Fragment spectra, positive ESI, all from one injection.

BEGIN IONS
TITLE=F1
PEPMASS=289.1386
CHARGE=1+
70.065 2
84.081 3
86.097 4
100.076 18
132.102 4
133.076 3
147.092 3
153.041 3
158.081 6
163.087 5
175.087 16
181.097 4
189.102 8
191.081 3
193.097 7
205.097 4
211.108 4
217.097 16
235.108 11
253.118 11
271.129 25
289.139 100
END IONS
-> Likely formula C12H20N2O6 ([M+H]+, ion C12H21N2O6+). Class: Diazines. (p = 0.97). tR 0.4 min.
Assigned peaks: 70.065 = C4H8N+; 84.081 = C5H10N+; 86.097 = C5H12N+; 100.076 = C5H10NO+; 132.102 = C6H14NO2+; 147.092 = C9H11N2+; 158.081 = C7H12NO3+; 163.087 = C9H11N2O+; 175.087 = C10H11N2O+; 181.097 = C9H13N2O2+; 189.102 = C11H13N2O+; 191.081 = C10H11N2O2+ (loss of C2H10O4); 193.097 = C10H13N2O2+ (loss of C2H8O4); 205.097 = C11H13N2O2+ (loss of CH8O4); 211.108 = C10H15N2O3+ (loss of C2H6O3); 217.097 = C12H13N2O2+ (loss of H8O4); 235.108 = C12H15N2O3+ (loss of 3 H2O); 253.118 = C12H17N2O4+ (loss of 2 H2O); 271.129 = C12H19N2O5+ (loss of H2O); 289.139 = C12H21N2O6+ (precursor)
Chance of each structure for C12H20N2O6 [M+H]+: 4-[6-(2,3,4-trihydroxybutyl)pyrazin-2-yl]butane-1,2,3-triol, OCC(O)C(O)Cc1cncc(CC(O)C(O)CO)n1, p=9%; 4-[5-(2,3,4-trihydroxybutyl)pyrazin-2-yl]butane-1,2,3-triol, OCC(O)C(O)Cc1cnc(CC(O)C(O)CO)cn1 (in silico), p=8%; 1-[5-(3,4-dihydroxybutyl)pyrazin-2-yl]butane-1,2,3,4-tetrol, OCC(O)CCc1cnc(C(O)C(O)C(O)CO)cn1, p=4%; something else, p=79%

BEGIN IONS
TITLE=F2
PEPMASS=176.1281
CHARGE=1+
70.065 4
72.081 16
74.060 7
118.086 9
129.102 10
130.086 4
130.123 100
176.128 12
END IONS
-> Likely formula C8H17NO3 ([M+H]+, ion C8H18NO3+). Class: Carboxylic acids and derivatives. (p = 0.98). tR 0.4 min.
Assigned peaks: 70.065 = C4H8N+; 72.081 = C4H10N+; 74.060 = C3H8NO+; 118.086 = C5H12NO2+ (loss of C3H6O); 130.086 = C6H12NO2+ (loss of C2H6O); 130.123 = C7H16NO+ (loss of CH2O2); 176.128 = C8H18NO3+ (precursor)
Chance of each structure for C8H17NO3 [M+H]+: 2-(2-hydroxyethylamino)-4-methylpentanoic acid, CC(C)CC(NCCO)C(=O)O, p=39%; 2-(1-hydroxypropan-2-ylamino)-3-methylbutanoic acid, CC(CO)NC(C(=O)O)C(C)C, p=4%; 2-(1-hydroxypropan-2-ylamino)pentanoic acid, CCCC(NC(C)CO)C(=O)O, p=3%; something else, p=54%

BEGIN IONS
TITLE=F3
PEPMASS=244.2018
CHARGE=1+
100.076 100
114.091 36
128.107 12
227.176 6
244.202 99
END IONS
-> Likely formula C12H25N3O2 ([M+H]+, ion C12H26N3O2+). Class: Carboxylic acids and derivatives. (p = 0.96). tR 0.4 min.
Assigned peaks: 100.076 = C5H10NO+; 114.091 = C6H12NO+; 128.107 = C7H14NO+; 227.176 = C12H23N2O2+ (loss of NH3); 244.202 = C12H26N3O2+ (precursor)
Chance of each structure for C12H25N3O2 [M+H]+: CCC(=O)NCCCCNCCCNC(C)=O (in silico), p=11%; CCC(=O)NCCCNCCCCNC(C)=O (in silico), p=5%; something else, p=84%

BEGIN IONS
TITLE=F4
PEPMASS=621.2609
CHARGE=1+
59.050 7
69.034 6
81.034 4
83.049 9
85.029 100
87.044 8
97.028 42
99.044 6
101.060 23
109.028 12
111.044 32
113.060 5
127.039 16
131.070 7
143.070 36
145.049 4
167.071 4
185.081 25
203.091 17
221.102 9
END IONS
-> The ion is C24H45O18+. Class: Organooxygen compounds. (p = 0.90). tR 0.5 min.
Assigned peaks: 59.050 = C3H7O+; 69.034 = C4H5O+; 81.034 = C5H5O+; 83.049 = C5H7O+; 85.029 = C4H5O2+; 87.044 = C4H7O2+; 97.028 = C5H5O2+; 99.044 = C5H7O2+; 101.060 = C5H9O2+; 109.028 = C6H5O2+; 111.044 = C6H7O2+; 113.060 = C6H9O2+; 127.039 = C6H7O3+; 131.070 = C6H11O3+; 143.070 = C7H11O3+; 145.049 = C6H9O4+; 167.071 = C9H11O3+; 185.081 = C9H13O4+; 203.091 = C9H15O5+; 221.102 = C9H17O6+

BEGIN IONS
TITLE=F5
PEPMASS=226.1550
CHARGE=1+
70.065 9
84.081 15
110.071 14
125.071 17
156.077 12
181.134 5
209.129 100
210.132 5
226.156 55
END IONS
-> Likely formula C11H19N3O2 ([M+H]+, ion C11H20N3O2+). Class: Carboxylic acids and derivatives. (p = 0.94). tR 0.4 min.
Assigned peaks: 70.065 = C4H8N+; 84.081 = C5H10N+; 110.071 = C5H8N3+; 125.071 = C6H9N2O+; 156.077 = C6H10N3O2+ (loss of C5H10); 181.134 = C10H17N2O+ (loss of CH3NO); 209.129 = C11H17N2O2+ (loss of NH3); 226.156 = C11H20N3O2+ (precursor)
Chance of each structure for C11H19N3O2 [M+H]+: NCCCCC1NC(=O)C2CCCN2C1=O, p=40%; something else, p=60%

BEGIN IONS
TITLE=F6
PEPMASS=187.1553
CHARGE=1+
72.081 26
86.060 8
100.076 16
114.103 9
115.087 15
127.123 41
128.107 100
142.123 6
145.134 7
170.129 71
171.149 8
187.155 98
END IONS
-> Likely formula C8H18N4O ([M+H]+, ion C8H19N4O+). Class: Carboxylic acids and derivatives. (p = 0.98). tR 0.4 min.
Assigned peaks: 72.081 = C4H10N+; 86.060 = C4H8NO+; 100.076 = C5H10NO+ (loss of C3H9N3); 114.103 = C5H12N3+ (loss of C3H7NO); 115.087 = C5H11N2O+ (loss of C3H8N2); 127.123 = C7H15N2+ (loss of CH4N2O); 128.107 = C7H14NO+ (loss of CH5N3); 145.134 = C7H17N2O+ (loss of CH2N2); 170.129 = C8H16N3O+ (loss of NH3); 187.155 = C8H19N4O+ (precursor)
Chance of each structure for C8H18N4O [M+H]+: C3:0 Agmatine, CCC(=O)NCCCCNC(=N)N, p=38%; CC(=O)CNCCCCNC(=N)N, p=12%; CCC(=O)NC(=N)NCCCCN (in silico), p=4%; something else, p=46%

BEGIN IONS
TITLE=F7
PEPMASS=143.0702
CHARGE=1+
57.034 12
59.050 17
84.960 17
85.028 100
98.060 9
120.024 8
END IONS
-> The ion is C7H11O3+. (p = 1.00). tR 0.4 min.
Assigned peaks: 57.034 = C3H5O+ (loss of C4H6O2); 59.050 = C3H7O+ (loss of C4H4O2); 85.028 = C4H5O2+ (loss of C3H6O)

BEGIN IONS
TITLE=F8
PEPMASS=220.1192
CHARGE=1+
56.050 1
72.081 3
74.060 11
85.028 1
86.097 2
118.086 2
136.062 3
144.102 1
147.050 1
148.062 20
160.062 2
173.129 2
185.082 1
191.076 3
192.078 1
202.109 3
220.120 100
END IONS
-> The ion is C10H14N5O+. (p = 0.91). tR 0.4 min.
Assigned peaks: 56.050 = C3H6N+; 72.081 = C4H10N+; 74.060 = C3H8NO+; 136.062 = C5H6N5+ (loss of C5H8O); 148.062 = C6H6N5+ (loss of C4H8O); 160.062 = C7H6N5+ (loss of C3H8O); 185.082 = C10H9N4+ (loss of H2O + NH3); 202.109 = C10H12N5+ (loss of H2O); 220.120 = C10H14N5O+ (precursor)

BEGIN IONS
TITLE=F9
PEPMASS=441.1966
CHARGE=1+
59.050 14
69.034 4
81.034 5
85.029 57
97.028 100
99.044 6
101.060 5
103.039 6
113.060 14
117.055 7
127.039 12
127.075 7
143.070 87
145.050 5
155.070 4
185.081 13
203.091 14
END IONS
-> The ion is C18H33O12+. (p = 0.92). tR 0.4 min.
Assigned peaks: 59.050 = C3H7O+; 69.034 = C4H5O+; 81.034 = C5H5O+; 85.029 = C4H5O2+; 97.028 = C5H5O2+; 99.044 = C5H7O2+; 101.060 = C5H9O2+; 103.039 = C4H7O3+; 113.060 = C6H9O2+; 117.055 = C5H9O3+; 127.039 = C6H7O3+; 127.075 = C7H11O2+; 143.070 = C7H11O3+; 145.050 = C6H9O4+; 155.070 = C8H11O3+; 185.081 = C9H13O4+; 203.091 = C9H15O5+

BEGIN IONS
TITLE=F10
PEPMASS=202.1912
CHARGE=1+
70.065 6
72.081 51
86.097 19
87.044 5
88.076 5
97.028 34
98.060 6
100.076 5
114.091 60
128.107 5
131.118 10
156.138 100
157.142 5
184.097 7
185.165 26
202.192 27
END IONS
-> Likely formula C10H23N3O ([M+H]+, ion C10H24N3O+). (p = 0.93). tR 0.5 min.
Assigned peaks: 70.065 = C4H8N+; 72.081 = C4H10N+; 86.097 = C5H12N+; 88.076 = C4H10NO+; 98.060 = C5H8NO+; 100.076 = C5H10NO+; 114.091 = C6H12NO+ (loss of C4H12N2); 128.107 = C7H14NO+ (loss of C3H10N2); 131.118 = C6H15N2O+ (loss of C4H9N); 156.138 = C9H18NO+ (loss of CH6N2); 185.165 = C10H21N2O+ (loss of NH3); 202.192 = C10H24N3O+ (precursor)
Chance of each structure for C10H23N3O [M+H]+: N-[4-(4-aminobutylamino)butyl]acetamide, CC(=O)NCCCCNCCCCN, p=11%; N-[3-(4-aminobutylamino)propyl]propanamide, CCC(=O)NCCCNCCCCN (in silico), p=3%; something else, p=86%

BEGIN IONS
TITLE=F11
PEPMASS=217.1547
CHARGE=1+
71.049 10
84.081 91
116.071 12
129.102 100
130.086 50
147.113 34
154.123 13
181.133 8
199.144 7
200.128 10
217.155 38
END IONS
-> [M+H]+, C10H20N2O3, CCCC(=O)NC(CCCCN)C(=O)O, Lys-C4:0 [level 2] The isomer C4:0 N-Acyl Lysine (CCCC(=O)NCCCCC(N)C(=O)O) fits about as well. tR 0.4 min.
Assigned peaks: 71.049 = C4H7O+; 84.081 = C5H10N+; 116.071 = C5H10NO2+; 129.102 = C6H13N2O+ (loss of C4H8O2); 130.086 = C6H12NO2+ (loss of C4H9NO); 147.113 = C6H15N2O2+ (loss of C4H6O); 154.123 = C9H16NO+ (loss of CH5NO2); 181.133 = C10H17N2O+ (loss of 2 H2O); 199.144 = C10H19N2O2+ (loss of H2O); 200.128 = C10H18NO3+ (loss of NH3); 217.155 = C10H21N2O3+ (precursor)

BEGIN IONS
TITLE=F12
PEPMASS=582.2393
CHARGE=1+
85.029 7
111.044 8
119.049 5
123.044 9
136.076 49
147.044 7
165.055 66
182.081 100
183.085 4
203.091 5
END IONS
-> The ion is best explained as C24H40NO15+. tR 0.4 min.
Assigned peaks: 85.029 = C4H5O2+; 111.044 = C6H7O2+; 119.049 = C8H7O+; 123.044 = C7H7O2+; 147.044 = C9H7O2+; 165.055 = C9H9O3+; 182.081 = C9H12NO3+; 203.091 = C9H15O5+

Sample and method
Organism: Homo sapiens
Acquired on: Q Exactive
Study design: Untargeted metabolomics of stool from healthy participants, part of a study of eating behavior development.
Material: stool
Extract: ethanol-water (9:1)
Method: C18 RP-UHPLC, Q Exactive, positive mode
Clinical group: healthy
Data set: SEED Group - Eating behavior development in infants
